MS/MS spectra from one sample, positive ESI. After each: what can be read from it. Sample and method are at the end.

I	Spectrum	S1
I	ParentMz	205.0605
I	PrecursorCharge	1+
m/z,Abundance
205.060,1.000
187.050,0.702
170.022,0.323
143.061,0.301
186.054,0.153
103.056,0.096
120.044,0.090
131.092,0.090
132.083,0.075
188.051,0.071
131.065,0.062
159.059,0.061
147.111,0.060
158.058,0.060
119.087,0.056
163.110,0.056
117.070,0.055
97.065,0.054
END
Ion C10H9N2O3+, likely [M+H]+ of C10H8N2O3; structure open. Confidence 0.93. Observed at 190 s.
Peak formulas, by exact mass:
117.070 C9H9+ (loss of CN2O3)
120.044 C7H6NO+ (loss of C3H3NO2)
143.061 C9H7N2+ (loss of CH2O3)
187.050 C10H7N2O2+ (loss of H2O)
205.060 precursor

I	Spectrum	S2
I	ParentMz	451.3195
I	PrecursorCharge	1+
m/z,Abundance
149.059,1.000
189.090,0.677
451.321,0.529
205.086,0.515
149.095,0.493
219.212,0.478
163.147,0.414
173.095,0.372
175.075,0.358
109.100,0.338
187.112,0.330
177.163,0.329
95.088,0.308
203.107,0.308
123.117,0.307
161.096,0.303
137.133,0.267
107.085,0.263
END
Tentative composition C30H43O3+. Confidence 0.74. Observed at 462 s.
Peak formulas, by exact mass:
107.085 C8H11+
123.117 C9H15+
137.133 C10H17+
149.059 C9H9O2+
149.095 C10H13O+
161.096 C11H13O+
163.147 C12H19+
173.095 C12H13O+
175.075 C11H11O2+
177.163 C13H21+
187.112 C13H15O+
189.090 C12H13O2+
203.107 C13H15O2+
205.086 C12H13O3+
219.212 C16H27+
451.321 precursor

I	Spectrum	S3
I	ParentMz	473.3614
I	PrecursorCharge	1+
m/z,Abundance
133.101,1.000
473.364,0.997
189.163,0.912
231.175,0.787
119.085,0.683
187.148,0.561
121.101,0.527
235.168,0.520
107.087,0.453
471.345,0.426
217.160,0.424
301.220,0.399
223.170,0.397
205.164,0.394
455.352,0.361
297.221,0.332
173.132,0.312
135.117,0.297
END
Composition C30H49O4+; not identified further. Confidence 1.00. Observed at 319 s.
Peak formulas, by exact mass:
119.085 C9H11+
121.101 C9H13+
133.101 C10H13+
135.117 C10H15+
173.132 C13H17+
187.148 C14H19+
189.163 C14H21+
223.170 C14H23O2+
231.175 C16H23O+
235.168 C15H23O2+
297.221 C21H29O+
455.352 C30H47O3+ (loss of H2O)
473.364 precursor

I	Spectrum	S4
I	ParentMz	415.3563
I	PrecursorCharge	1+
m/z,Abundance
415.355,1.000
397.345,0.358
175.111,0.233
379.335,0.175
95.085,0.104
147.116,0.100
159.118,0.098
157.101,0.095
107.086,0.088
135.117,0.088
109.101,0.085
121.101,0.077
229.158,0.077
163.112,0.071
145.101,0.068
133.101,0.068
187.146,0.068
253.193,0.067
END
Level 3: related to the [M+H]+ ion of 7-Oxocholesterol, CC(C)CCCC(C)C1CCC2C3C(=O)C=C4CC(O)CCC4(C)C3CCC12C, with +CH2 (+14.0157 Da). Formula C28H46O2, [M+H]+. Most simply one more CH2 (methylated form or homolog), position undetermined. The link is tentative. Observed at 502 s.
Peak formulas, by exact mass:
95.085 C7H11+
107.086 C8H11+
109.101 C8H13+
121.101 C9H13+
133.101 C10H13+
135.117 C10H15+
145.101 C11H13+
147.116 C11H15+
157.101 C12H13+
163.112 C11H15O+
175.111 C12H15O+
229.158 C16H21O+
379.335 C28H43+ (loss of 2 H2O)
397.345 C28H45O+ (loss of H2O)
415.355 precursor

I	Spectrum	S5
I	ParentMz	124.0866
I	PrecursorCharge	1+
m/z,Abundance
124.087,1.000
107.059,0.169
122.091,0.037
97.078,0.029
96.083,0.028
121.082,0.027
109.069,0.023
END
Ion C6H10N3+, likely [M+H]+ of C6H9N3; structure open. Confidence 0.98. Observed at 735 s.
Peak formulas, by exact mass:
107.059 C6H7N2+ (loss of NH3)
124.087 precursor
Candidates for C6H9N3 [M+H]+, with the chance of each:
benzene-1,3,5-triamine, Nc1cc(N)cc(N)c1: 31%
benzene-1,2,4-triamine, Nc1ccc(N)c(N)c1: 13%
none of these: 56%

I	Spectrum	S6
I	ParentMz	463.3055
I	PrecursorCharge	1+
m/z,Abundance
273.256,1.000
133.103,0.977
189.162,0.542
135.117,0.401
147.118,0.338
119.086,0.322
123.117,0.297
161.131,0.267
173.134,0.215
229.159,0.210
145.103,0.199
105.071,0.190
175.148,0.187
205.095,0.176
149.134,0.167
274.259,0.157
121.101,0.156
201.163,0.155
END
Composition C27H43O6+; not identified further. Confidence 0.99. Observed at 317 s.
Peak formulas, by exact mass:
105.071 C8H9+
119.086 C9H11+
121.101 C9H13+
123.117 C9H15+
135.117 C10H15+
147.118 C11H15+
161.131 C12H17+
175.148 C13H19+
201.163 C15H21+
229.159 C16H21O+
273.256 C20H33+

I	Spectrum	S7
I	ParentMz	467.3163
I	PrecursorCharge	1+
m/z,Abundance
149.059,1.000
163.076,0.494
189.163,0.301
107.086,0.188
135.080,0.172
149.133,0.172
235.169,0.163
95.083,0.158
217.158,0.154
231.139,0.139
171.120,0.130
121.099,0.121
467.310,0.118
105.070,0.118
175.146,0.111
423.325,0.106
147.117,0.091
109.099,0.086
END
Composition C30H43O4+; not identified further. Confidence 0.99. Observed at 388 s.
Peak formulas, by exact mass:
105.070 C8H9+
107.086 C8H11+
135.080 C9H11O+
147.117 C11H15+
149.059 C9H9O2+
149.133 C11H17+
163.076 C10H11O2+
189.163 C14H21+
217.158 C15H21O+
231.139 C15H19O2+
235.169 C15H23O2+
423.325 C29H43O2+ (loss of CO2)
467.310 precursor

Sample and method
Organism or sample type: Atta texana
Mass spectrometer: maXis
Sample: extract: dichloromethane-methanol (2:1); method: C18 reversed phase LC, maXis Q-TOF, ESI positive; setting: fungus garden layer D; material: fungus garden
Study: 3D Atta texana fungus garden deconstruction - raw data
